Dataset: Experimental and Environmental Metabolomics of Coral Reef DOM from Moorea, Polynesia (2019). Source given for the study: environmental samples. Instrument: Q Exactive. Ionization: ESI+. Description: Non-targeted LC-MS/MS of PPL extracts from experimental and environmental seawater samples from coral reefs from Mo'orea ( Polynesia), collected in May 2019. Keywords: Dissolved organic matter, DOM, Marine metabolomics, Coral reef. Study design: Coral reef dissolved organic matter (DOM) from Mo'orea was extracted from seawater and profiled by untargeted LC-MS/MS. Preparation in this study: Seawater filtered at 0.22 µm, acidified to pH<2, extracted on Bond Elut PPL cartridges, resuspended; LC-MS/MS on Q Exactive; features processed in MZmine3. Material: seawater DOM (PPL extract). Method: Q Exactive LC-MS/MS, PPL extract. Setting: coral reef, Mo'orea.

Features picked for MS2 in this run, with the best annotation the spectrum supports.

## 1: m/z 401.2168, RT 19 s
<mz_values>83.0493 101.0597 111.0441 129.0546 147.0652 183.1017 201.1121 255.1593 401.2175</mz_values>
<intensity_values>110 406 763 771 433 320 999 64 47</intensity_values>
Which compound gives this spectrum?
The ion is C20H33O8+. Confidence 1.00.
Peak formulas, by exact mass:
  83.0493 C5H7O+
  101.0597 C5H9O2+
  111.0441 C6H7O2+
  129.0546 C6H9O3+
  147.0652 C6H11O4+
  183.1017 C10H15O3+
  201.1121 C10H17O4+
  255.1593 C14H23O4+
  401.2175 precursor

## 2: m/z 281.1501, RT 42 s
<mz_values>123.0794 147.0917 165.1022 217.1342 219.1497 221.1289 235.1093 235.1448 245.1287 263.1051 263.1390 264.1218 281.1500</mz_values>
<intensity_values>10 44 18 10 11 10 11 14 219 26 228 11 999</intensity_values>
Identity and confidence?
The ion is C14H21N2O4+. Confidence 0.99.
Peak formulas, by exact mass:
  147.0917 C9H11N2+
  165.1022 C9H13N2O+
  217.1342 C13H17N2O+
  219.1497 C13H19N2O+
  221.1289 C12H17N2O2+
  235.1448 C13H19N2O2+
  245.1287 C14H17N2O2+
  263.1390 C14H19N2O3+
  281.1500 precursor

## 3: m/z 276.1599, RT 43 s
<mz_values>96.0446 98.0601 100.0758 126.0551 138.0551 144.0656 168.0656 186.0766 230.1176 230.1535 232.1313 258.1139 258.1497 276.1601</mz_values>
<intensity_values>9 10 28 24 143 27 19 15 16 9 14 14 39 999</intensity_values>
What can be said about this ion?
The ion is C16H22NO3+. Confidence 1.00.
Peak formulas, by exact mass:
  96.0446 C5H6NO+
  98.0601 C5H8NO+
  100.0758 C5H10NO+
  126.0551 C6H8NO2+
  138.0551 C7H8NO2+
  144.0656 C6H10NO3+
  168.0656 C8H10NO3+
  230.1176 C14H16NO2+
  230.1535 C15H20NO+
  258.1497 C16H20NO2+
  276.1601 precursor

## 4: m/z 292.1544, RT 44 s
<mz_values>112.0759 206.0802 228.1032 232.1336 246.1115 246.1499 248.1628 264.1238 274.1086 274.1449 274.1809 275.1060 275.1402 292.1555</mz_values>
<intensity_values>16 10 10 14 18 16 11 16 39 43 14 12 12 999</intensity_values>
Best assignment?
The ion is C16H22NO4+. Confidence 0.97.
Peak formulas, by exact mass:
  112.0759 C6H10NO+
  232.1336 C14H18NO2+
  246.1499 C15H20NO2+
  264.1238 C14H18NO4+
  274.1449 C16H20NO3+
  292.1555 precursor
Ranked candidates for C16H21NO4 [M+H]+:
  4-cyano-4-(3,4-dimethoxyphenyl)-5-methylhexanoic acid, COc1ccc(C(C#N)(CCC(=O)O)C(C)C)cc1OC: 13%
  something else: 87%

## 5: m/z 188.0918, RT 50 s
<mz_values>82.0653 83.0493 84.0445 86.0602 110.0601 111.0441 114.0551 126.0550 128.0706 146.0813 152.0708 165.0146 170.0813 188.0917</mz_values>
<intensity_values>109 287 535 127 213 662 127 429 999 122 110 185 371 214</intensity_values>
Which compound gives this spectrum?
The ion is C8H14NO4+. Confidence 1.00.
Peak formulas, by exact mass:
  82.0653 C5H8N+
  83.0493 C5H7O+
  84.0445 C4H6NO+
  86.0602 C4H8NO+
  110.0601 C6H8NO+
  111.0441 C6H7O2+
  114.0551 C5H8NO2+
  126.0550 C6H8NO2+
  128.0706 C6H10NO2+
  146.0813 C6H12NO3+
  152.0708 C8H10NO2+
  170.0813 C8H12NO3+
  188.0917 precursor

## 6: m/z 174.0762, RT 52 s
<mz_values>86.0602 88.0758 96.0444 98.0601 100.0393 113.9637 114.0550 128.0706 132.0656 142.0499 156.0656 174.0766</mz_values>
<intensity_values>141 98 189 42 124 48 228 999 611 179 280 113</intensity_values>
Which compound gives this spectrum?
C7H12NO4+; most likely C7H11NO4 as [M+H]+. No structure assigned. Confidence 1.00.
Peak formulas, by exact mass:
  86.0602 C4H8NO+
  88.0758 C4H10NO+
  96.0444 C5H6NO+
  98.0601 C5H8NO+
  100.0393 C4H6NO2+
  114.0550 C5H8NO2+
  128.0706 C6H10NO2+
  132.0656 C5H10NO3+
  142.0499 C6H8NO3+
  156.0656 C7H10NO3+
  174.0766 precursor

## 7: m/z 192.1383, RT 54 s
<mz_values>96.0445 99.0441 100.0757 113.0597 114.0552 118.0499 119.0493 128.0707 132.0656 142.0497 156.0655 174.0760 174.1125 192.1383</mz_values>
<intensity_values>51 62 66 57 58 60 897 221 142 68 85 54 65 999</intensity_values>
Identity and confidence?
The ion is C12H18NO+. Confidence 1.00.
Peak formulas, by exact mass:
  96.0445 C5H6NO+
  100.0757 C5H10NO+
  119.0493 C8H7O+
  192.1383 precursor

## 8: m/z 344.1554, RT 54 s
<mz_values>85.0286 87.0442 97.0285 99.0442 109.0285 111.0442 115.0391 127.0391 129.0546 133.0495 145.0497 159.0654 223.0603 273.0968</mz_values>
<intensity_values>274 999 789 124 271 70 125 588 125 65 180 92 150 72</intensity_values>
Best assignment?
C12H26NO10+; most likely C12H22O10 as [M+NH4]+. No structure assigned. Class: Organooxygen compounds. Confidence 1.00.
Peak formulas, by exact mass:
  85.0286 C4H5O2+
  87.0442 C4H7O2+
  97.0285 C5H5O2+
  99.0442 C5H7O2+
  109.0285 C6H5O2+
  111.0442 C6H7O2+
  115.0391 C5H7O3+
  127.0391 C6H7O3+
  129.0546 C6H9O3+
  133.0495 C5H9O4+
  145.0497 C6H9O4+
  159.0654 C7H11O4+
  273.0968 C12H17O7+
